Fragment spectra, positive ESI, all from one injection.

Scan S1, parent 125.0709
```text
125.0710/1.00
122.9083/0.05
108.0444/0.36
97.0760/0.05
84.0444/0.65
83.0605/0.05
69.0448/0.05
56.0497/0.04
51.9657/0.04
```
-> Composition C6H9N2O+; not identified further. Estimated probability 1.00. Observed at 601 s.
Peak formulas, by exact mass: 125.0710 C6H9N2O+ (precursor) | 108.0444 C6H6NO+ (NH3 lost) | 97.0760 C5H9N2+ (CO lost) | 84.0444 C4H6NO+ (C2H3N lost) | 83.0605 C4H7N2+ (C2H2O lost) | 69.0448 C3H5N2+ (C3H4O lost) | 56.0497 C3H6N+ (C3H3NO lost)

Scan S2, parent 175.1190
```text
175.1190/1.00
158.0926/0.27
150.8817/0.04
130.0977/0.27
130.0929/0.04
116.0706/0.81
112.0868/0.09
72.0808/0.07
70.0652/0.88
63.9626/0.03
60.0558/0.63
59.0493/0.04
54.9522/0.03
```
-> C6H14N4O2, seen as [M+H]+. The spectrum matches Arginine, C(CCNC(=N)N)C(N)C(=O)O (MSI level 2). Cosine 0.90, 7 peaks. Observed at 603 s.
Peak formulas, by exact mass: 175.1190 C6H15N4O2+ (precursor) | 158.0926 C6H12N3O2+ (NH3 lost) | 130.0977 C5H12N3O+ (CH3NO lost) | 116.0706 C5H10NO2+ (CH5N3 lost) | 112.0868 C5H10N3+ (CH5NO2 lost) | 72.0808 C4H10N+ (C2H5N3O2 lost) | 70.0652 C4H8N+ (C2H7N3O2 lost)

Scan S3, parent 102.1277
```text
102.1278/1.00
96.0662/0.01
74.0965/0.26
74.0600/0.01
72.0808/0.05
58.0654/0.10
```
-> Ion C6H16N+, likely [M+H]+ of C6H15N; structure open. Estimated probability 0.92. Observed at 604 s.
Candidates for C6H15N [M+H]+, with the chance of each: Triethylamine, CCN(CC)CC 0.45 | other 0.55
Peak formulas, by exact mass: 102.1278 C6H16N+ (precursor) | 74.0965 C4H12N+ (C2H4 lost) | 72.0808 C4H10N+ (C2H6 lost) | 58.0654 C3H8N+ (C3H8 lost)

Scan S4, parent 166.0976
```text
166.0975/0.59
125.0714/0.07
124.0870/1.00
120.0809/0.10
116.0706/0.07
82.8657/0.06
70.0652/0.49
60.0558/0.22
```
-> Composition C8H12N3O+; not identified further. Estimated probability 0.95. Observed at 605 s.
Peak formulas, by exact mass: 166.0975 C8H12N3O+ (precursor) | 125.0714 C6H9N2O+ (C2H3N lost) | 124.0870 C6H10N3+ (C2H2O lost) | 70.0652 C4H8N+ (C4H4N2O lost)

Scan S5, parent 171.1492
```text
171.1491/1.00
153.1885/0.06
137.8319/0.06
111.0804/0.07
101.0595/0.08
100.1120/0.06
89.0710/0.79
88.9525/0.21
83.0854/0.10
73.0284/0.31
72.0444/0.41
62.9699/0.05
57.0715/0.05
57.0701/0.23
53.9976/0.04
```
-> Ion C9H19N2O+, likely [M+H]+ of C9H18N2O; structure open. Estimated probability 0.94. Observed at 606 s.
Candidates for C9H18N2O [M+H]+, with the chance of each: 3-Cyclohexyl-1,1-dimethylurea, CN(C)C(=O)NC1CCCCC1 0.35 | other 0.65
Peak formulas, by exact mass: 171.1491 C9H19N2O+ (precursor) | 111.0804 C7H11O+ (C2H8N2 lost) | 100.1120 C6H14N+ (C3H5NO lost) | 89.0710 C3H9N2O+ (C6H10 lost) | 83.0854 C6H11+ (C3H8N2O lost) | 72.0444 C3H6NO+ (C6H13N lost) | 57.0701 C4H9+ (C5H10N2O lost) | 53.9976 C2NO+ (C7H19N lost)

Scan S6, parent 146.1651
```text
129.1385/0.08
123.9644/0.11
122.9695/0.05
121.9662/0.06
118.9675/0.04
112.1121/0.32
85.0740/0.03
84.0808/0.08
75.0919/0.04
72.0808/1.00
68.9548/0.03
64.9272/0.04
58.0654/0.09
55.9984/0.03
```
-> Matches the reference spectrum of spermidine. Formula C7H19N3, ion [M+H]+, structure NCCCCNCCCN. (Organic nitrogen compounds / Organonitrogen compounds). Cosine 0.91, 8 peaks. Observed at 609 s.
Peak formulas, by exact mass: 129.1385 C7H17N2+ (NH3 lost) | 75.0919 C3H11N2+ (C4H9N lost) | 72.0808 C4H10N+ (C3H10N2 lost) | 58.0654 C3H8N+ (C4H12N2 lost)

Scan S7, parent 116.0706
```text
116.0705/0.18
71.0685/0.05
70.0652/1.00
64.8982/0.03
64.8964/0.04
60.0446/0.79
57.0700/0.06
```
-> Composition C5H10NO2+; not identified further. May be an in-source fragment. Estimated probability 1.00. Observed at 610 s.
Peak formulas, by exact mass: 116.0705 C5H10NO2+ (precursor) | 70.0652 C4H8N+ (CH2O2 lost) | 60.0446 C2H6NO+ (C3H4O lost) | 57.0700 C4H9+ (CHNO2 lost)

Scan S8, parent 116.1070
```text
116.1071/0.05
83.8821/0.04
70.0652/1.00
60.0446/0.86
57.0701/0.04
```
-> Composition C6H14NO+; not identified further. Estimated probability 1.00. Observed at 610 s.
Peak formulas, by exact mass: 116.1071 C6H14NO+ (precursor) | 70.0652 C4H8N+ (C2H6O lost) | 60.0446 C2H6NO+ (C4H8 lost) | 57.0701 C4H9+ (C2H5NO lost)

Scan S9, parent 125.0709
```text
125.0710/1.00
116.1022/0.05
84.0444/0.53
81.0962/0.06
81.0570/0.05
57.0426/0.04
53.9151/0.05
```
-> Composition C6H9N2O+; not identified further. Estimated probability 0.96. Observed at 611 s.
Peak formulas, by exact mass: 125.0710 C6H9N2O+ (precursor) | 84.0444 C4H6NO+ (C2H3N lost)

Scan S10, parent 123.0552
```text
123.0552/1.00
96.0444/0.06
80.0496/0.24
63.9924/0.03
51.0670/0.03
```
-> Ion C6H7N2O+, likely [M+H]+ of C6H6N2O; structure open. Estimated probability 0.98. Observed at 612 s.
Candidates for C6H6N2O [M+H]+, with the chance of each: Nicotinamide, NC(=O)c1cccnc1 0.30 | Isonicotinamide, NC(=O)c1ccncc1 0.30 | other 0.40
Peak formulas, by exact mass: 123.0552 C6H7N2O+ (precursor) | 96.0444 C5H6NO+ (HCN lost) | 80.0496 C5H6N+ (HNCO lost)

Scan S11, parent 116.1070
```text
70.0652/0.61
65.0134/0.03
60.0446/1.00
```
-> Composition C6H14NO+; not identified further. Estimated probability 0.99. Observed at 620 s.
Peak formulas, by exact mass: 70.0652 C4H8N+ (C2H6O lost) | 60.0446 C2H6NO+ (C4H8 lost)

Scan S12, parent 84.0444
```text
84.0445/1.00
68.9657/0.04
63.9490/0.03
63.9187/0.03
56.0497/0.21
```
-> Ion C4H6NO+, likely [M+H]+ of C4H5NO; structure open. Estimated probability 0.90. Observed at 620 s.
Candidates for C4H5NO [M+H]+, with the chance of each: 3-methylideneazetidin-2-one, C=C1CNC1=O 0.07 | allyl isocyanate, C=CCN=C=O 0.04 | 3-ethenylaziridin-2-one, C=CC1NC1=O 0.04 | other 0.85
Peak formulas, by exact mass: 84.0445 C4H6NO+ (precursor) | 56.0497 C3H6N+ (CO lost)

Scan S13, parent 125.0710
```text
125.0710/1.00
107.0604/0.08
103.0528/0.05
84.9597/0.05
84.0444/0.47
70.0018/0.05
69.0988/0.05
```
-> Composition C6H9N2O+; not identified further. Estimated probability 1.00. Observed at 621 s.
Peak formulas, by exact mass: 125.0710 C6H9N2O+ (precursor) | 107.0604 C6H7N2+ (H2O lost) | 84.0444 C4H6NO+ (C2H3N lost)

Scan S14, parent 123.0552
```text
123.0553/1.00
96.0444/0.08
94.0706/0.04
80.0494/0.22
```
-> Ion C6H7N2O+, likely [M+H]+ of C6H6N2O; structure open. Estimated probability 0.98. Observed at 622 s.
Candidates for C6H6N2O [M+H]+, with the chance of each: Nicotinamide, NC(=O)c1cccnc1 0.48 | Isonicotinamide, NC(=O)c1ccncc1 0.22 | 2-(nitrosomethyl)pyridine, O=NCc1ccccn1 0.03 | other 0.27
Peak formulas, by exact mass: 123.0553 C6H7N2O+ (precursor) | 96.0444 C5H6NO+ (HCN lost) | 80.0494 C5H6N+ (HNCO lost)

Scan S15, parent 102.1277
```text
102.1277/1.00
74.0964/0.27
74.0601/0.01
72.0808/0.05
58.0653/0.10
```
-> Ion C6H16N+, likely [M+H]+ of C6H15N; structure open. Likely class: Organonitrogen compounds. Estimated probability 0.92. Observed at 623 s.
Candidates for C6H15N [M+H]+, with the chance of each: Triethylamine, CCN(CC)CC 0.45 | other 0.55
Peak formulas, by exact mass: 102.1277 C6H16N+ (precursor) | 74.0964 C4H12N+ (C2H4 lost) | 72.0808 C4H10N+ (C2H6 lost) | 58.0653 C3H8N+ (C3H8 lost)

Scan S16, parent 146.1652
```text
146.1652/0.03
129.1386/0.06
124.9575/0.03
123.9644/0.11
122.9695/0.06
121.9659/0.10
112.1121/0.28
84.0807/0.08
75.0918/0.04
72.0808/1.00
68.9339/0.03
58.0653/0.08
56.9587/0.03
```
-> [M+H]+, C7H19N3, NCCCCNCCCN, spermidine [level 2]. (Organic nitrogen compounds > Organonitrogen compounds). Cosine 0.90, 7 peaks. Observed at 628 s.
Peak formulas, by exact mass: 146.1652 C7H20N3+ (precursor) | 129.1386 C7H17N2+ (NH3 lost) | 75.0918 C3H11N2+ (C4H9N lost) | 72.0808 C4H10N+ (C3H10N2 lost) | 58.0653 C3H8N+ (C4H12N2 lost)

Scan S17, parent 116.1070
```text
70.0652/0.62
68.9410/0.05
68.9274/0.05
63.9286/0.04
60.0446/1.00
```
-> Composition C6H14NO+; not identified further. Estimated probability 1.00. Observed at 629 s.
Peak formulas, by exact mass: 70.0652 C4H8N+ (C2H6O lost) | 60.0446 C2H6NO+ (C4H8 lost)

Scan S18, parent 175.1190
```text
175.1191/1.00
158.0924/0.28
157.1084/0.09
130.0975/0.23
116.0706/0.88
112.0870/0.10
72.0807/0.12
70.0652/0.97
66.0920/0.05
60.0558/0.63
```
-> [M+H]+, C6H14N4O2, N=C(N)NCCCC(N)C(=O)O, Arginine [level 2]. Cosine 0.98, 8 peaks. Observed at 631 s.
Peak formulas, by exact mass: 175.1191 C6H15N4O2+ (precursor) | 158.0924 C6H12N3O2+ (NH3 lost) | 157.1084 C6H13N4O+ (H2O lost) | 130.0975 C5H12N3O+ (CH3NO lost) | 116.0706 C5H10NO2+ (CH5N3 lost) | 112.0870 C5H10N3+ (CH5NO2 lost) | 72.0807 C4H10N+ (C2H5N3O2 lost) | 70.0652 C4H8N+ (C2H7N3O2 lost)

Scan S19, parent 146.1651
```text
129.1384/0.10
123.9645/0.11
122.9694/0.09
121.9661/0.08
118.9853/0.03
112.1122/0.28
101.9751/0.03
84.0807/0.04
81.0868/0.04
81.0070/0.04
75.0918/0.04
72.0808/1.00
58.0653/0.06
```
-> C7H19N3, seen as [M+H]+. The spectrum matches spermidine, NCCCCNCCCN (MSI level 2). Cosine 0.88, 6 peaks. Observed at 638 s.
Peak formulas, by exact mass: 129.1384 C7H17N2+ (NH3 lost) | 75.0918 C3H11N2+ (C4H9N lost) | 72.0808 C4H10N+ (C3H10N2 lost) | 58.0653 C3H8N+ (C4H12N2 lost)

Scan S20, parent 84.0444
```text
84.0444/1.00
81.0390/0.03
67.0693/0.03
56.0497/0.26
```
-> Ion C4H6NO+, likely [M+H]+ of C4H5NO; structure open. Estimated probability 0.91. Observed at 639 s.
Candidates for C4H5NO [M+H]+, with the chance of each: 3-methylideneazetidin-2-one, C=C1CNC1=O 0.08 | allyl isocyanate, C=CCN=C=O 0.04 | 3-ethenylaziridin-2-one, C=CC1NC1=O 0.03 | other 0.85
Peak formulas, by exact mass: 84.0444 C4H6NO+ (precursor) | 56.0497 C3H6N+ (CO lost)

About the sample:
Organism or sample type: Komagataella phaffii
Mass spectrometer: Q Exactive HF
Preparation in this study: HILIC separation on ACQUITY UPLC BEH Amide column (2.1 x 150 mm, 1.7 um), 10 mM ammonium formate with 0.125% formic acid, water/acetonitrile gradient; Q Exactive HF data-dependent MS/MS, positive mode.
Method: HILIC BEH Amide, positive mode, Q Exactive HF, ddMS2
Dataset: Komagataella phaffii metabolites BEH Amide 10mM HCOONH4 17min
Repository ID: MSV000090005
